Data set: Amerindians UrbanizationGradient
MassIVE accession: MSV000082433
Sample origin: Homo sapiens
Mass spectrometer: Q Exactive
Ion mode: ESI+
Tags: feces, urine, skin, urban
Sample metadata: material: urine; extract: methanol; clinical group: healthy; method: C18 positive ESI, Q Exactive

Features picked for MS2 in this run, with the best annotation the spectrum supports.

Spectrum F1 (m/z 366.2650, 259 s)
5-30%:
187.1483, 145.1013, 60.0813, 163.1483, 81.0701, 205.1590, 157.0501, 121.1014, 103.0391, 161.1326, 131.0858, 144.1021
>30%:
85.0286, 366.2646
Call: [M+H]+ of CAR 14:3, C21H35NO4 (rule-based lipid annotation).
Assigned peaks: 366.2646: precursor; 205.1590: C14H21O+; 187.1483: C14H19+; 163.1483: C12H19+; 161.1326: C12H17+; 157.0501: C7H9O4+; 145.1013: C11H13+; 144.1021: C7H14NO2+; 131.0858: C10H11+; 121.1014: C9H13+; 103.0391: C4H7O3+; 85.0286: C4H5O2+; 81.0701: C6H9+; 60.0813: C3H10N+

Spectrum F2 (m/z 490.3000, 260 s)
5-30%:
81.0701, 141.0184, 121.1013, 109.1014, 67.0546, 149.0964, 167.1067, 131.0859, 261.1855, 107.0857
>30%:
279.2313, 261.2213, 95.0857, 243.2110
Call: C24H44NO9+; most likely C24H40O9 as [M+NH4]+. No structure assigned. Class: Fatty Acyls. Estimated probability 0.98.
Assigned peaks: 279.2313: C18H31O2+; 261.2213: C18H29O+; 261.1855: C17H25O2+; 243.2110: C18H27+; 167.1067: C10H15O2+; 149.0964: C10H13O+; 141.0184: C6H5O4+; 131.0859: C10H11+; 121.1013: C9H13+; 109.1014: C8H13+; 107.0857: C8H11+; 95.0857: C7H11+; 81.0701: C6H9+; 67.0546: C5H7+

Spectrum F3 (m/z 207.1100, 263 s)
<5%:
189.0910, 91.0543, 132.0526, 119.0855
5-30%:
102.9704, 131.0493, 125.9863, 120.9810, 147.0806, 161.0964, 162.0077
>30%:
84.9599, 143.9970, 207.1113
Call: No confident match or formula.

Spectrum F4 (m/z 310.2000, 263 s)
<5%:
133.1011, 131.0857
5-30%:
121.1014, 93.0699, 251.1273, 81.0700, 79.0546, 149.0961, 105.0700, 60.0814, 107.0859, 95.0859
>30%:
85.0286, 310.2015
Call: CAR 10:3, C17H27NO4, [M+H]+; acylcarnitine by its class-specific fragments.
Assigned peaks: 310.2015: precursor; 251.1273: C14H19O4+; 149.0961: C10H13O+; 133.1011: C10H13+; 131.0857: C10H11+; 121.1014: C9H13+; 107.0859: C8H11+; 105.0700: C8H9+; 95.0859: C7H11+; 93.0699: C7H9+; 85.0286: C4H5O2+; 81.0700: C6H9+; 79.0546: C6H7+; 60.0814: C3H10N+

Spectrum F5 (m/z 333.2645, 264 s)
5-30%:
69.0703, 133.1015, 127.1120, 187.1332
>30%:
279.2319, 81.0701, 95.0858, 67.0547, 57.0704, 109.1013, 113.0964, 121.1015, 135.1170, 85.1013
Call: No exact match. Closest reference: FA 18:1;O2 ([M+H]+ 315.2530), shifted by +18.0106 (+H2O). 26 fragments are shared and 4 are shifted. That gives C18H37O5+. Treat the relationship as a lead only.
Assigned peaks: 279.2319: C18H31O2+; 187.1332: C10H19O3+; 135.1170: C10H15+; 133.1015: C10H13+; 127.1120: C8H15O+; 121.1015: C9H13+; 113.0964: C7H13O+; 109.1013: C8H13+; 95.0858: C7H11+; 85.1013: C6H13+; 81.0701: C6H9+; 69.0703: C5H9+; 67.0547: C5H7+; 57.0704: C4H9+

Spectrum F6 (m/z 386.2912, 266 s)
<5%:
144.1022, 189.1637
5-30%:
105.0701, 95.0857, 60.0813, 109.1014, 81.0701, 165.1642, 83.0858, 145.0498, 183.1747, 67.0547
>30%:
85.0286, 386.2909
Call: [M+H]+ of CAR 14:1;O, C21H39NO5 (rule-based lipid annotation).
Assigned peaks: 386.2909: precursor; 189.1637: C14H21+; 183.1747: C12H23O+; 165.1642: C12H21+; 145.0498: C6H9O4+; 144.1022: C7H14NO2+; 109.1014: C8H13+; 105.0701: C8H9+; 95.0857: C7H11+; 85.0286: C4H5O2+; 83.0858: C6H11+; 81.0701: C6H9+; 67.0547: C5H7+; 60.0813: C3H10N+

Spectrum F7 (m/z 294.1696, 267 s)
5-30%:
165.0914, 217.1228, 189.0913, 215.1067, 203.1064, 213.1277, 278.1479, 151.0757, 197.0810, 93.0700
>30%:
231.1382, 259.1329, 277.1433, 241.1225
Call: Ion formula C16H24NO4+; adduct and structure open. Estimated probability 1.00.
Assigned peaks: 277.1433: C16H21O4+; 259.1329: C16H19O3+; 241.1225: C16H17O2+; 231.1382: C15H19O2+; 217.1228: C14H17O2+; 215.1067: C14H15O2+; 213.1277: C15H17O+; 203.1064: C13H15O2+; 197.0810: C10H13O4+; 189.0913: C12H13O2+; 165.0914: C10H13O2+; 151.0757: C9H11O2+; 93.0700: C7H9+

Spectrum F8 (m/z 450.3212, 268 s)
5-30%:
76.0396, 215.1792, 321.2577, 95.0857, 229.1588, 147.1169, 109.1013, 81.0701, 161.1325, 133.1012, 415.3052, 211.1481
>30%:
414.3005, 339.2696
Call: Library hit: Glycoursodeoxycholic acid; C26H43NO5; [M+H]+; CC(CCC(=O)NCC(=O)O)C1CCC2C3C(O)CC4CC(O)CCC4(C)C3CCC12C. Ambiguous: glycodeoxycholic acid (CC(CCC(=O)NCC(=O)O)C1CCC2C3CCC4CC(O)CCC4(C)C3CC(O)C12C) fits too. Class: Lipids and lipid-like molecules / Steroids and steroid derivatives.
Assigned peaks: 414.3005: C26H40NO3+; 339.2696: C24H35O+; 321.2577: C24H33+; 229.1588: C16H21O+; 215.1792: C16H23+; 211.1481: C16H19+; 161.1325: C12H17+; 147.1169: C11H15+; 133.1012: C10H13+; 109.1013: C8H13+; 95.0857: C7H11+; 81.0701: C6H9+; 76.0396: C2H6NO2+

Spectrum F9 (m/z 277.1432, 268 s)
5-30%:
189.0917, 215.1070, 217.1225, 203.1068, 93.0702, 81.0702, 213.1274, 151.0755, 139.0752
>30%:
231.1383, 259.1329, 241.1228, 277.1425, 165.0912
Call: Ion formula C16H21O4+; adduct and structure open. Estimated probability 1.00. Possibly an in-source product of F7.
Assigned peaks: 277.1425: precursor; 259.1329: C16H19O3+; 241.1228: C16H17O2+; 231.1383: C15H19O2+; 217.1225: C14H17O2+; 215.1070: C14H15O2+; 213.1274: C15H17O+; 203.1068: C13H15O2+; 189.0917: C12H13O2+; 165.0912: C10H13O2+; 151.0755: C9H11O2+; 139.0752: C8H11O2+; 93.0702: C7H9+; 81.0702: C6H9+

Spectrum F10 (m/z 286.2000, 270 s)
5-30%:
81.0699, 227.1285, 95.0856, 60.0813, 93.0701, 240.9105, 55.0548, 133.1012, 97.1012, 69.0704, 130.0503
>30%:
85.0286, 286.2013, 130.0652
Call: CAR 8:1, C15H27NO4, [M+H]+; acylcarnitine by its class-specific fragments.
Assigned peaks: 286.2013: precursor; 227.1285: C12H19O4+; 133.1012: C10H13+; 130.0652: C9H8N+; 130.0503: C5H8NO3+; 97.1012: C7H13+; 95.0856: C7H11+; 93.0701: C7H9+; 85.0286: C4H5O2+; 81.0699: C6H9+; 69.0704: C5H9+; 60.0813: C3H10N+; 55.0548: C4H7+

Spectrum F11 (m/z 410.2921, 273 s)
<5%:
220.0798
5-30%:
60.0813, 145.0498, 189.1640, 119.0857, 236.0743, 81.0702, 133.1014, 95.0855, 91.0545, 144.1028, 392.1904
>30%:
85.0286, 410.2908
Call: [M+H]+ of CAR 16:3;O, C23H39NO5 (rule-based lipid annotation).
Assigned peaks: 410.2908: precursor; 189.1640: C14H21+; 145.0498: C6H9O4+; 144.1028: C7H14NO2+; 133.1014: C10H13+; 119.0857: C9H11+; 95.0855: C7H11+; 91.0545: C7H7+; 85.0286: C4H5O2+; 81.0702: C6H9+; 60.0813: C3H10N+

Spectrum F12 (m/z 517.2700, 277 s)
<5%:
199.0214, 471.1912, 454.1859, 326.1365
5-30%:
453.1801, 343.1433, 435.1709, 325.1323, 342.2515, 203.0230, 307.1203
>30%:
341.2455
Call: Unassigned.

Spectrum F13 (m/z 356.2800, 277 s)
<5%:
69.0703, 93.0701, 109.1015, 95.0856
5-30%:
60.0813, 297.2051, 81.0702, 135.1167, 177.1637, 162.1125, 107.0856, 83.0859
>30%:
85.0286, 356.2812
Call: Fragments are those of a acylcarnitine. Mass fits CAR 13:1, C20H37NO4, as [M+H]+.
Assigned peaks: 356.2812: precursor; 297.2051: C17H29O4+; 177.1637: C13H21+; 162.1125: C7H16NO3+; 135.1167: C10H15+; 109.1015: C8H13+; 107.0856: C8H11+; 95.0856: C7H11+; 93.0701: C7H9+; 85.0286: C4H5O2+; 83.0859: C6H11+; 81.0702: C6H9+; 69.0703: C5H9+; 60.0813: C3H10N+

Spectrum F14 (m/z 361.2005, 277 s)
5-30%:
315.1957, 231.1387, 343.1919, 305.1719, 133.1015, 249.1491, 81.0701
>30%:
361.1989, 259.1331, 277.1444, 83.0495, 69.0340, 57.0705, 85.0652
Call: Not annotated.

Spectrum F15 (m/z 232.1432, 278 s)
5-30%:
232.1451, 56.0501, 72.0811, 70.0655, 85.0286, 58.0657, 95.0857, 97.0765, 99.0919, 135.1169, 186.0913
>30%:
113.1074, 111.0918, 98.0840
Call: Level 3: C13H17N3O | [M+H]+ | Aminopyrine or isomer | O=c1c(N(C)C)c(C)n(C)n1-c1ccccc1. (Organoheterocyclic compounds / Azoles).
Assigned peaks: 232.1451: precursor; 113.1074: C6H13N2+; 111.0918: C6H11N2+; 99.0919: C5H11N2+; 97.0765: C5H9N2+; 72.0811: C4H10N+; 70.0655: C4H8N+; 58.0657: C3H8N+; 56.0501: C3H6N+

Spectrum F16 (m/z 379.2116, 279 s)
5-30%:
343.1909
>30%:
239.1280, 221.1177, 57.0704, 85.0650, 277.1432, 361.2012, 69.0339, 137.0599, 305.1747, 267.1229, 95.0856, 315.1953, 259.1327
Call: Ion formula C21H31O6+; adduct and structure open. Estimated probability 1.00.
Assigned peaks: 361.2012: C21H29O5+; 343.1909: C21H27O4+; 315.1953: C20H27O3+; 305.1747: C18H25O4+; 277.1432: C16H21O4+; 267.1229: C14H19O5+; 259.1327: C16H19O3+; 239.1280: C13H19O4+; 221.1177: C13H17O3+; 137.0599: C8H9O2+; 95.0856: C7H11+; 85.0650: C5H9O+; 69.0339: C4H5O+; 57.0704: C4H9+

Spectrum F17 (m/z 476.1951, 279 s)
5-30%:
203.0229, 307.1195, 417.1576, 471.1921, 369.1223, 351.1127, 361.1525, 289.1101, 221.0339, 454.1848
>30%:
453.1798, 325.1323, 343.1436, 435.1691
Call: Unassigned.

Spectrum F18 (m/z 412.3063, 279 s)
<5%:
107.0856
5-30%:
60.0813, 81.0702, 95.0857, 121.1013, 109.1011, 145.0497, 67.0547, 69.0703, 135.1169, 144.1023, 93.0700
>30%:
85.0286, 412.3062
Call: Level 3: CAR 16:2;O | C23H41NO5 | [M+H]+. Only the carbons, unsaturation and extra oxygens of the chain are known.
Assigned peaks: 412.3062: precursor; 145.0497: C6H9O4+; 144.1023: C7H14NO2+; 135.1169: C10H15+; 121.1013: C9H13+; 109.1011: C8H13+; 107.0856: C8H11+; 95.0857: C7H11+; 93.0700: C7H9+; 85.0286: C4H5O2+; 81.0702: C6H9+; 69.0703: C5H9+; 67.0547: C5H7+; 60.0813: C3H10N+

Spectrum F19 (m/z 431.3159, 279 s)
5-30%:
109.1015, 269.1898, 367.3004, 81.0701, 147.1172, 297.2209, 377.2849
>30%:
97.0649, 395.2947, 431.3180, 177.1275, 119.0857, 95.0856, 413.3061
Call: C27H42O4, [M+H]+: CC(CCCC(C)C1CCC2C3C(O)CC4=CC(=O)CCC4(C)C3CCC12C)C(=O)O or an isomer (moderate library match). The spectrum does not separate it from CC(CCCC(C)C1CCC2C3C(O)C=C4CC(=O)CCC4(C)C3CCC12C)C(=O)O. Class: Lipids and lipid-like molecules > Steroids and steroid derivatives.
Assigned peaks: 431.3180: precursor; 413.3061: C27H41O3+; 395.2947: C27H39O2+; 377.2849: C27H37O+; 367.3004: C26H39O+; 297.2209: C21H29O+; 269.1898: C19H25O+; 177.1275: C12H17O+; 147.1172: C11H15+; 119.0857: C9H11+; 109.1015: C8H13+; 97.0649: C6H9O+; 95.0856: C7H11+; 81.0701: C6H9+

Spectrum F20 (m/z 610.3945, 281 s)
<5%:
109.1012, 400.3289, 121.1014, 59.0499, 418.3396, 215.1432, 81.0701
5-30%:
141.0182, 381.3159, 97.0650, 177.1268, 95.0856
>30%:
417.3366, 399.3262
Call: C33H56NO9+; most likely C33H52O9 as [M+NH4]+. No structure assigned. Class: Steroids and steroid derivatives. Estimated probability 0.96.
Assigned peaks: 417.3366: C27H45O3+; 399.3262: C27H43O2+; 381.3159: C27H41O+; 177.1268: C12H17O+; 141.0182: C6H5O4+; 121.1014: C9H13+; 109.1012: C8H13+; 97.0650: C6H9O+; 95.0856: C7H11+

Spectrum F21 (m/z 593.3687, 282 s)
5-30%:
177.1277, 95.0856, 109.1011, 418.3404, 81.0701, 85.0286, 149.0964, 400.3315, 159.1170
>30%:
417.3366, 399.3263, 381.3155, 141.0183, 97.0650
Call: C33H53O9+; most likely C33H52O9 as [M+H]+. No structure assigned. Class: Steroids and steroid derivatives. Estimated probability 0.97.
Assigned peaks: 417.3366: C27H45O3+; 399.3263: C27H43O2+; 381.3155: C27H41O+; 177.1277: C12H17O+; 159.1170: C12H15+; 149.0964: C10H13O+; 141.0183: C6H5O4+; 109.1011: C8H13+; 97.0650: C6H9O+; 95.0856: C7H11+; 85.0286: C4H5O2+; 81.0701: C6H9+

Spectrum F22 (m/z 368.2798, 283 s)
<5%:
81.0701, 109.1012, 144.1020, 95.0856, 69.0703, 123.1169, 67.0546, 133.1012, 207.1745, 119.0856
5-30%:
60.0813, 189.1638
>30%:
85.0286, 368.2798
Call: CAR 14:2, C21H37NO4, [M+H]+; acylcarnitine by its class-specific fragments.
Assigned peaks: 368.2798: precursor; 189.1638: C14H21+; 109.1012: C8H13+; 85.0286: C4H5O2+; 81.0701: C6H9+; 60.0813: C3H10N+

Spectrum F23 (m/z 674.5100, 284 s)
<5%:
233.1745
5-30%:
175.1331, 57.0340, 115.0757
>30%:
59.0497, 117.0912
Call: [M+NH4]+ of C33H68O12: PPG (11), CC(O)COC(C)COC(C)COC(C)COC(C)COC(C)COC(C)COC(C)COC(C)COC(C)COC(C)CO. Class: Organooxygen compounds. Estimated probability 0.94.
Candidates for C33H68O12 [M+NH4]+, with the chance of each: 94% PPG (11), CC(O)COC(C)COC(C)COC(C)COC(C)COC(C)COC(C)COC(C)COC(C)COC(C)COC(C)CO; 6% something else
Assigned peaks: 233.1745: C12H25O4+; 175.1331: C9H19O3+; 117.0912: C6H13O2+; 115.0757: C6H11O2+; 59.0497: C3H7O+; 57.0340: C3H5O+

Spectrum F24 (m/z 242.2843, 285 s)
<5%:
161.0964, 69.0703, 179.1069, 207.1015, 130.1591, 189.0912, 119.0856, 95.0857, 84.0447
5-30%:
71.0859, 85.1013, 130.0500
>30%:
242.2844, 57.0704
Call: Ion formula C16H36N+; adduct and structure open. Class: Organonitrogen compounds. Estimated probability 1.00.
Assigned peaks: 242.2844: precursor; 130.1591: C8H20N+; 85.1013: C6H13+; 71.0859: C5H11+; 69.0703: C5H9+; 57.0704: C4H9+

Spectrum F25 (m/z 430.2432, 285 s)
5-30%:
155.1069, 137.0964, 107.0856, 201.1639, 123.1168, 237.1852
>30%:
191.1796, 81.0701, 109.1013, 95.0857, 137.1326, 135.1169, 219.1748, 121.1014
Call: C21H36NO8+; most likely C21H32O8 as [M+NH4]+. No structure assigned. Estimated probability 0.96.
Assigned peaks: 237.1852: C15H25O2+; 219.1748: C15H23O+; 201.1639: C15H21+; 191.1796: C14H23+; 155.1069: C9H15O2+; 137.1326: C10H17+; 137.0964: C9H13O+; 135.1169: C10H15+; 123.1168: C9H15+; 121.1014: C9H13+; 109.1013: C8H13+; 107.0856: C8H11+; 95.0857: C7H11+; 81.0701: C6H9+

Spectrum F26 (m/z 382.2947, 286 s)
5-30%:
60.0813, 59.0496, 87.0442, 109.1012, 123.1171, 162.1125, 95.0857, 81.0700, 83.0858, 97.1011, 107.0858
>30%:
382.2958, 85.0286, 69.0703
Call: Best ion formula, uncertain: C22H40NO4+. Estimated probability 0.80.
Assigned peaks: 382.2958: precursor; 162.1125: C7H16NO3+; 123.1171: C9H15+; 109.1012: C8H13+; 107.0858: C8H11+; 97.1011: C7H13+; 95.0857: C7H11+; 87.0442: C4H7O2+; 85.0286: C4H5O2+; 83.0858: C6H11+; 81.0700: C6H9+; 69.0703: C5H9+; 60.0813: C3H10N+; 59.0496: C3H7O+

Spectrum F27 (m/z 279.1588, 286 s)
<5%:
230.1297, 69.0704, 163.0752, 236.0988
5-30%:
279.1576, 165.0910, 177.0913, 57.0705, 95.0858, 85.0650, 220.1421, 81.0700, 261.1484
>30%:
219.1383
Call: Ion formula C16H23O4+; adduct and structure open. Estimated probability 1.00.
Assigned peaks: 279.1576: precursor; 261.1484: C16H21O3+; 219.1383: C14H19O2+; 177.0913: C11H13O2+; 165.0910: C10H13O2+; 163.0752: C10H11O2+; 95.0858: C7H11+; 85.0650: C5H9O+; 81.0700: C6H9+; 69.0704: C5H9+; 57.0705: C4H9+

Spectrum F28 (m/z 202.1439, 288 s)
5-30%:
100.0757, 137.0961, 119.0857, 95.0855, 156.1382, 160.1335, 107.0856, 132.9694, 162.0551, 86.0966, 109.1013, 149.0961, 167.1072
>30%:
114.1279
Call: C10H20NO3+; most likely C10H19NO3 as [M+H]+. No structure assigned. Class: Carboxylic acids and derivatives. Estimated probability 0.99.
Candidates for C10H19NO3 [M+H]+, with the chance of each: 44% N-Acetylaminooctanoic acid, CCCCCCC(NC(C)=O)C(=O)O; 56% something else
Assigned peaks: 167.1072: C10H15O2+; 160.1335: C8H18NO2+; 156.1382: C9H18NO+; 149.0961: C10H13O+; 137.0961: C9H13O+; 119.0857: C9H11+; 114.1279: C7H16N+; 109.1013: C8H13+; 107.0856: C8H11+; 100.0757: C5H10NO+; 95.0855: C7H11+; 86.0966: C5H12N+

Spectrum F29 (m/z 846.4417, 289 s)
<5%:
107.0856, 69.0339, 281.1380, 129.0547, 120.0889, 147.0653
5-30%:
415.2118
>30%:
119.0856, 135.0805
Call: Not annotated.

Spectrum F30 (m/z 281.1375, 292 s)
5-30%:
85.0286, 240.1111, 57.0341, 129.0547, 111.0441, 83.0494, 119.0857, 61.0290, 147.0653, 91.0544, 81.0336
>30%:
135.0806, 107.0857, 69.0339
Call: Ion formula C15H21O5+; adduct and structure open. Estimated probability 1.00.
Candidates for C15H22O6 [M+H-H2O]+, with the chance of each: 27% Cc1ccc(C2OC(CO)C(O)C(C(O)CO)O2)cc1C; 9% Cc1ccc(C2OCC(O)C(C(O)C(O)CO)O2)cc1C; 7% Cc1ccc(C2OCC(O)C(C(O)C(O)CO)O2)c(C)c1; 57% something else
Assigned peaks: 147.0653: C6H11O4+; 135.0806: C9H11O+; 129.0547: C6H9O3+; 119.0857: C9H11+; 111.0441: C6H7O2+; 107.0857: C8H11+; 91.0544: C7H7+; 85.0286: C4H5O2+; 83.0494: C5H7O+; 81.0336: C5H5O+; 69.0339: C4H5O+; 61.0290: C2H5O2+; 57.0341: C3H5O+

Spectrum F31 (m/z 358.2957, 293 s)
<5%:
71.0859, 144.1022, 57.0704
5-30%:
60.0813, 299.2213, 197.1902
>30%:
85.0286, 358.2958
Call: [M+H]+ of CAR 13:0, C20H39NO4 (rule-based lipid annotation).
Assigned peaks: 358.2958: precursor; 299.2213: C17H31O4+; 197.1902: C13H25O+; 85.0286: C4H5O2+; 60.0813: C3H10N+

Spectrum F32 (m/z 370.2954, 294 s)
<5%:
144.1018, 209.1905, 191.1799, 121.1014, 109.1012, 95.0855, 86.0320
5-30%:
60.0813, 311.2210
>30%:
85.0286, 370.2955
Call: Level 3: CAR 14:1 | C21H39NO4 | [M+H]+.
Assigned peaks: 370.2955: precursor; 311.2210: C18H31O4+; 85.0286: C4H5O2+; 60.0813: C3H10N+

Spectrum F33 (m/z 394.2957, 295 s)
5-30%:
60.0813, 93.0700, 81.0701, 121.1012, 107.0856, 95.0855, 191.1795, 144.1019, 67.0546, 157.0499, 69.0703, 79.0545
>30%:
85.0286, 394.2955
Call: Ion formula C23H40NO4+; adduct and structure open. Class: Fatty Acyls. Estimated probability 1.00.
Assigned peaks: 394.2955: precursor; 191.1795: C14H23+; 157.0499: C7H9O4+; 144.1019: C7H14NO2+; 121.1012: C9H13+; 107.0856: C8H11+; 95.0855: C7H11+; 93.0700: C7H9+; 85.0286: C4H5O2+; 81.0701: C6H9+; 79.0545: C6H7+; 69.0703: C5H9+; 67.0546: C5H7+; 60.0813: C3H10N+
